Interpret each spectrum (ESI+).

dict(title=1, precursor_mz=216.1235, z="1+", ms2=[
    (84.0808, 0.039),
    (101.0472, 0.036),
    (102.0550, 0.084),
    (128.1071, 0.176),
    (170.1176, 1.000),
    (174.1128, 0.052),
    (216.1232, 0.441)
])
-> Likely formula C10H17NO4 ([M+H]+, ion C10H18NO4+). Likely class: Carboxylic acids and derivatives. Confidence 0.97. Elutes at 7.5 min.

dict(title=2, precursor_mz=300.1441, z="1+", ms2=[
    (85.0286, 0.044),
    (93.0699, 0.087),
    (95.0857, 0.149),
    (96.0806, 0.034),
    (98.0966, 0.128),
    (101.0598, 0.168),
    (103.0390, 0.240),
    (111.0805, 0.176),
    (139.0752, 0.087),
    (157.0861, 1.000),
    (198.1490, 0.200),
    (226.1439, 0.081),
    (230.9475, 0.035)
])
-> Ion formula C14H22NO6+; adduct and structure open. Confidence 0.98. Elutes at 7.5 min.

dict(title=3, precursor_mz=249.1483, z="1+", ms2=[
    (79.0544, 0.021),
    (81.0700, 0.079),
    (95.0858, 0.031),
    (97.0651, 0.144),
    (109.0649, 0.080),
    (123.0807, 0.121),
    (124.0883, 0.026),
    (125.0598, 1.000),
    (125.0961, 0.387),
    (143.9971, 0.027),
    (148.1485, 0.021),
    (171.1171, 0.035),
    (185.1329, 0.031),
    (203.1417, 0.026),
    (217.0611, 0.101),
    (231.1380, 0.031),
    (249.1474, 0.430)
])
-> Fragment formulas: 125.0961 C8H13O+, 125.0598 C7H9O2+, 97.0651 C6H9O+. Ion formula C15H21O3+; adduct and structure open. Likely class: Organooxygen compounds. Confidence 1.00. Elutes at 7.6 min.

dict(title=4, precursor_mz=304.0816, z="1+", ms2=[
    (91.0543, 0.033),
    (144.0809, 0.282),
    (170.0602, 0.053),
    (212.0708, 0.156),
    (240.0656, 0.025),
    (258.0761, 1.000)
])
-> Likely formula C15H13NO6 ([M+H]+, ion C15H14NO6+). Confidence 0.98. Elutes at 7.6 min.

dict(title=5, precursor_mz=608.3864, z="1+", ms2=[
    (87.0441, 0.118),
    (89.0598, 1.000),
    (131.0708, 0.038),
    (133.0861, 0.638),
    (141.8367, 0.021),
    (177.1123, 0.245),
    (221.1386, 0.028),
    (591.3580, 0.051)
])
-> Peaks explained: 177.1123 C8H17O4+, 133.0861 C6H13O3+, 89.0598 C4H9O2+. [M+NH4]+ of C26H54O14. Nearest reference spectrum HO-PEG13-OH, OCCOCCOCCOCCOCCOCCOCCOCCOCCOCCOCCOCCOCCO; the fit is partial, so an isomer is as likely. Elutes at 7.6 min.

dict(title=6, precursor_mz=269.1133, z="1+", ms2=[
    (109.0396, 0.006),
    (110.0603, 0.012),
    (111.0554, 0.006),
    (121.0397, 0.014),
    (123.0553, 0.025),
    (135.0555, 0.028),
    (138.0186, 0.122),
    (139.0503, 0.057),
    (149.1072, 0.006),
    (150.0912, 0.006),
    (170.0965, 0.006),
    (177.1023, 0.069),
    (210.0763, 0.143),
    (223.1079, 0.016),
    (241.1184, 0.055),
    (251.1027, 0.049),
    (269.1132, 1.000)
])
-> Likely formula C12H16N2O5 ([M+H]+, ion C12H17N2O5+). Likely class: Carboxylic acids and derivatives. Confidence 0.93. Elutes at 7.6 min.

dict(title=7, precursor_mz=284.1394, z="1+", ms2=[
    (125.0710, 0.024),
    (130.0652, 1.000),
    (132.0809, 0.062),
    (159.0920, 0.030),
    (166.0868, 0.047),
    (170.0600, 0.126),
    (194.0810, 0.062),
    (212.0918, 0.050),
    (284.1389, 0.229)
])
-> Characteristic ions: 159.0920 tryptophan immonium, 130.0652 indolylmethyl (quinolinium). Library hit: cyclo(L-Trp-L-Pro); C16H17N3O2; [M+H]+; O=C1NC(Cc2c[nH]c3ccccc23)C(=O)N2CCCC12. A positional isomer or stereoisomer could give the same spectrum. Elutes at 7.6 min.

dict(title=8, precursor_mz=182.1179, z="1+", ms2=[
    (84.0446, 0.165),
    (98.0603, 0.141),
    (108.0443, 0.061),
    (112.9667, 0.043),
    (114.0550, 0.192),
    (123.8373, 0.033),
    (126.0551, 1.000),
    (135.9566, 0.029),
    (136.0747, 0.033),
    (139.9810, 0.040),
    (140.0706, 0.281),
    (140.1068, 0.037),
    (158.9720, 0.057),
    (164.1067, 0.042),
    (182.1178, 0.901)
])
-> Likely formula C10H15NO2 ([M+H]+, ion C10H16NO2+). Confidence 0.94. Elutes at 7.7 min.

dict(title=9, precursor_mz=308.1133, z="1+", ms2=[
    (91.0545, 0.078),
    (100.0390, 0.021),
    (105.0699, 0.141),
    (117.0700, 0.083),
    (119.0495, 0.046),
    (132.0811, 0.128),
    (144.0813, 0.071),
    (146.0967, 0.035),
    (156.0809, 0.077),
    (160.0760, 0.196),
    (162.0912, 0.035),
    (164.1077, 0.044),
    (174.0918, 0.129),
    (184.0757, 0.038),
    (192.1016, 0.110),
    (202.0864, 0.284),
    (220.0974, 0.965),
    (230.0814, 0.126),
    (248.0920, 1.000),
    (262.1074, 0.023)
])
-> Ion formula C15H18NO6+; adduct and structure open. Likely class: Carboxylic acids and derivatives. Confidence 1.00. Elutes at 7.9 min.

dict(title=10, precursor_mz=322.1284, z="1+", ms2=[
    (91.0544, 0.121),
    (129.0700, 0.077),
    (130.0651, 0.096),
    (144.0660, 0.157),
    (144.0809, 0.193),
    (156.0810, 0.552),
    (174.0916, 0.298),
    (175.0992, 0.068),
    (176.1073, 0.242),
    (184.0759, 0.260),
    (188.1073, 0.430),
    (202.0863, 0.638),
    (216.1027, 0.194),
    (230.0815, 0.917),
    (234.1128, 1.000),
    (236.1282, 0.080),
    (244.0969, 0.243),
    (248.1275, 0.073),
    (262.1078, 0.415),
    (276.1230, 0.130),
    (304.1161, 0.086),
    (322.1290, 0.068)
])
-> Likely formula C16H19NO6 ([M+H]+, ion C16H20NO6+). Likely class: Carboxylic acids and derivatives. Confidence 0.94. Elutes at 7.9 min.

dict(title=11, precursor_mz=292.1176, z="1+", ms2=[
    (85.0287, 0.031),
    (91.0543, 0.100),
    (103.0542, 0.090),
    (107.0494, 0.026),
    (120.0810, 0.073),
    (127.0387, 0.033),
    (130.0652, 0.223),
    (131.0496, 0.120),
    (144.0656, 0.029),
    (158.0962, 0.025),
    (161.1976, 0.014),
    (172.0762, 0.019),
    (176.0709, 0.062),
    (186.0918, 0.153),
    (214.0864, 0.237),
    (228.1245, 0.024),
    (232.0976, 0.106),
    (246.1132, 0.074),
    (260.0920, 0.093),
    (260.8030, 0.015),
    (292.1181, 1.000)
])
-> Ion formula C15H18NO5+; adduct and structure open. Confidence 1.00. Elutes at 7.9 min.

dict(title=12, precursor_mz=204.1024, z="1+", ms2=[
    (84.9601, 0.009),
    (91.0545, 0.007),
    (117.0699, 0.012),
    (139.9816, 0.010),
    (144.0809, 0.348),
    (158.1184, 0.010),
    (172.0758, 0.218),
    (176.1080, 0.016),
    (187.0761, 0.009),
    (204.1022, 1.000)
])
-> Ion formula C12H14NO2+; adduct and structure open. Confidence 1.00. Elutes at 7.9 min.

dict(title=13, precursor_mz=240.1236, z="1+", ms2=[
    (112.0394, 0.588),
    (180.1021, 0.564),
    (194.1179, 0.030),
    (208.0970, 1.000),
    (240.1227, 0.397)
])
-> Fragment formulas: 208.0970 C11H14NO3+, 180.1021 C10H14NO2+, 112.0394 C5H6NO2+. Tentative composition C12H18NO4+. Confidence 0.88. Elutes at 8.0 min.

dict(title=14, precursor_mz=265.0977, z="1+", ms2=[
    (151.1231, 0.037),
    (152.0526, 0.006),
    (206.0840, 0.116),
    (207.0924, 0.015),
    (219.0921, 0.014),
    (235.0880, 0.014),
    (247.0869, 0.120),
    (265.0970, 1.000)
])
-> Fragment formulas: 247.0869 C16H11N2O+, 235.0880 C15H11N2O+, 219.0921 C15H11N2+, 207.0924 C14H11N2+. Likely formula C16H12N2O2 ([M+H]+, ion C16H13N2O2+). Confidence 0.97. Elutes at 8.1 min.
Structure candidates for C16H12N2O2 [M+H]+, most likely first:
  [2-(9H-pyrido[3,4-b]indol-1-yl)furan-3-yl]methanol, OCc1ccoc1-c1nccc2c1[nH]c1ccccc12: 0.22
  Perlolyrine, OCc1ccc(-c2nccc3c2[nH]c2ccccc23)o1: 0.22
  OCc1ccc(-c2nccc3[nH]c4ccccc4c23)o1: 0.06
  none of these: 0.50

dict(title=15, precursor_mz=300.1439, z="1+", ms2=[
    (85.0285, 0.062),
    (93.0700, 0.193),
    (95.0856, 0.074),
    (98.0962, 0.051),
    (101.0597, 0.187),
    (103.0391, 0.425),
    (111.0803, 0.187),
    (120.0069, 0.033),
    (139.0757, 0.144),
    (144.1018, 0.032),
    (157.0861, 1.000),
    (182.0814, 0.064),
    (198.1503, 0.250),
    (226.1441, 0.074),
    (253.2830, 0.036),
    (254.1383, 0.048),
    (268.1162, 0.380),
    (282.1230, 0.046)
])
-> Fragment formulas: 198.1503 C11H20NO2+, 157.0861 C8H13O3+, 103.0391 C4H7O3+. Ion formula C14H22NO6+; adduct and structure open. Confidence 0.98. Elutes at 8.1 min.

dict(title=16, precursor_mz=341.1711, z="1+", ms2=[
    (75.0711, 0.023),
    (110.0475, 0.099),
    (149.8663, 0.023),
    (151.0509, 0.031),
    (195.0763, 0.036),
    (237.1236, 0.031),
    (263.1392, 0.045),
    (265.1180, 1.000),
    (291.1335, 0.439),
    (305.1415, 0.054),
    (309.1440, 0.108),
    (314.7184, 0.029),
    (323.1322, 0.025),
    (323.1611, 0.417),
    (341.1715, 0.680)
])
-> Likely formula C16H24N2O6 ([M+H]+, ion C16H25N2O6+). Confidence 0.96. Elutes at 8.1 min.

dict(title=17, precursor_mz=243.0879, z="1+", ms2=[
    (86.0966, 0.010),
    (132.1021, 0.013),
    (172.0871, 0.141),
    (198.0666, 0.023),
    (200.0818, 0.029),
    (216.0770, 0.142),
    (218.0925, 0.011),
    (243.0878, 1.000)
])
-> Assigned ions: 216.0770 C11H10N3O2+, 200.0818 C11H10N3O+, 172.0871 C10H10N3+. C12H10N4O2, seen as [M+H]+; assigned to lumichrome, Cc1cc2nc3[nH]c(=O)[nH]c(=O)c3nc2cc1C. Likely class: Pteridines and derivatives. Confidence 0.95. Elutes at 8.1 min.
Structure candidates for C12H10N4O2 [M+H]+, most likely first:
  lumichrome, Cc1cc2nc3[nH]c(=O)[nH]c(=O)c3nc2cc1C: 0.95
  none of these: 0.05

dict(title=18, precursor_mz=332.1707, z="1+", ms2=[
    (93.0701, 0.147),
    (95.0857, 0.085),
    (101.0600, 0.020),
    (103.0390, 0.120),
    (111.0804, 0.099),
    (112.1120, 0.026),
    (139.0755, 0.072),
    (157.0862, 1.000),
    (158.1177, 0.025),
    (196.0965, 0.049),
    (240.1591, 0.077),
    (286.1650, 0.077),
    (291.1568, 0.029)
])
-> Fragments: 157.0862 C8H13O3+, 93.0701 C7H9+. Ion formula C15H26NO7+; adduct and structure open. Confidence 1.00. Elutes at 8.2 min.

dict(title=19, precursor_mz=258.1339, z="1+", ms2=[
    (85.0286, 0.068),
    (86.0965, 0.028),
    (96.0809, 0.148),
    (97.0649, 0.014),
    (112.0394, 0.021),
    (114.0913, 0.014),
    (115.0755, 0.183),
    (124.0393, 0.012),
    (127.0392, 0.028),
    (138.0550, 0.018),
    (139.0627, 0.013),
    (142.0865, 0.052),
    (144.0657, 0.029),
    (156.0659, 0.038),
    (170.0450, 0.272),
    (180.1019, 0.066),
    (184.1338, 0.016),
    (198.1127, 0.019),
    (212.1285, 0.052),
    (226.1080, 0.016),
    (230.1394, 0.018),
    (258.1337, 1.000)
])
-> Fragment formulas: 180.1019 C10H14NO2+, 170.0450 C7H8NO4+, 142.0865 C7H12NO2+, 115.0755 C6H11O2+, 96.0809 C6H10N+, 85.0286 C4H5O2+. Ion formula C12H20NO5+; adduct and structure open. Confidence 0.99. Elutes at 8.2 min.

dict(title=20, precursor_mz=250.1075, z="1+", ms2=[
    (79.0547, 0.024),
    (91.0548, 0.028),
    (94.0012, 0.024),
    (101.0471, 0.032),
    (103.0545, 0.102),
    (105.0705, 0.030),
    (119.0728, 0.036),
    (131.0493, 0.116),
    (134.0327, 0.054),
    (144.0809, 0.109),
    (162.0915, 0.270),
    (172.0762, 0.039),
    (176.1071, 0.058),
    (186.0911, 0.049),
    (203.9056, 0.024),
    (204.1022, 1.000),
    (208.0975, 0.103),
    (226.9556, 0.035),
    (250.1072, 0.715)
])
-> Ion formula C13H16NO4+; adduct and structure open. Confidence 1.00. Elutes at 8.2 min.

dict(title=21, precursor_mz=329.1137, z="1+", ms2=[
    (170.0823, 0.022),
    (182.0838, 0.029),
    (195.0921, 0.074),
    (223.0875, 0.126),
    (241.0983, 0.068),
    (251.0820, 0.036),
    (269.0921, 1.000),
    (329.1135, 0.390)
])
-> Ion formula C17H17N2O5+; adduct and structure open. Confidence 0.95. Elutes at 8.4 min.

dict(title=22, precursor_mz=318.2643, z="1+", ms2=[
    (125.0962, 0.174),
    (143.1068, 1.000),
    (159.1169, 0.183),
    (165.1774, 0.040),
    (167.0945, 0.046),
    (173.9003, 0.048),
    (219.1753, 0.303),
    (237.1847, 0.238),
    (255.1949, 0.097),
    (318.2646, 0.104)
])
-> Fragment formulas: 219.1753 C15H23O+, 143.1068 C8H15O2+. Tentative composition C17H36NO4+. Confidence 0.70. Elutes at 8.6 min.

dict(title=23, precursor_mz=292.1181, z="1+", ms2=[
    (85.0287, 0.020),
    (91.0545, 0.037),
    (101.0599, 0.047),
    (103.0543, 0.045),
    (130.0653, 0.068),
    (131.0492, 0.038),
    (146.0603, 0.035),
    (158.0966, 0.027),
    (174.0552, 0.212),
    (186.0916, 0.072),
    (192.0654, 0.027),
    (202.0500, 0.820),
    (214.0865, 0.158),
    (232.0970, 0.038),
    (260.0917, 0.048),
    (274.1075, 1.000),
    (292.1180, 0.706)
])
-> Likely formula C15H17NO5 ([M+H]+, ion C15H18NO5+). Confidence 0.75. Elutes at 8.6 min.

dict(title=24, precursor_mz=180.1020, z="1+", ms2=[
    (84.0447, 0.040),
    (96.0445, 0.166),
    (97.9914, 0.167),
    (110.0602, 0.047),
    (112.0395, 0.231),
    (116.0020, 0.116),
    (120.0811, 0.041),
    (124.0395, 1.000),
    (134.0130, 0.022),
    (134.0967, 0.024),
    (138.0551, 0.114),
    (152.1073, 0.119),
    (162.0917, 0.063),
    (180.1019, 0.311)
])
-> Ion formula C10H14NO2+; adduct and structure open. Possibly formed in the source. Confidence 0.99. Elutes at 8.7 min.

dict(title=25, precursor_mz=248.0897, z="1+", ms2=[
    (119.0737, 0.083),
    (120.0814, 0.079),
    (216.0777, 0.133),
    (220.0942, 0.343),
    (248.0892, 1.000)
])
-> Ion formula C11H15NNaO4+; adduct and structure open. Confidence 0.95. Elutes at 8.7 min.

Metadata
Sample origin: Fusarium culmorum and Serratia plymuthica
MS platform: Q-Exactive
Preparation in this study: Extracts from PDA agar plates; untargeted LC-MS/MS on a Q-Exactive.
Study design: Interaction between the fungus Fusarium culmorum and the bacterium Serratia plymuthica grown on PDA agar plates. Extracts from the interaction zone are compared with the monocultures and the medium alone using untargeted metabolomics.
Sample: medium: PDA agar; treatment: co-culture interaction zone
Project: Fusarium - Serratia Interaction
Accession: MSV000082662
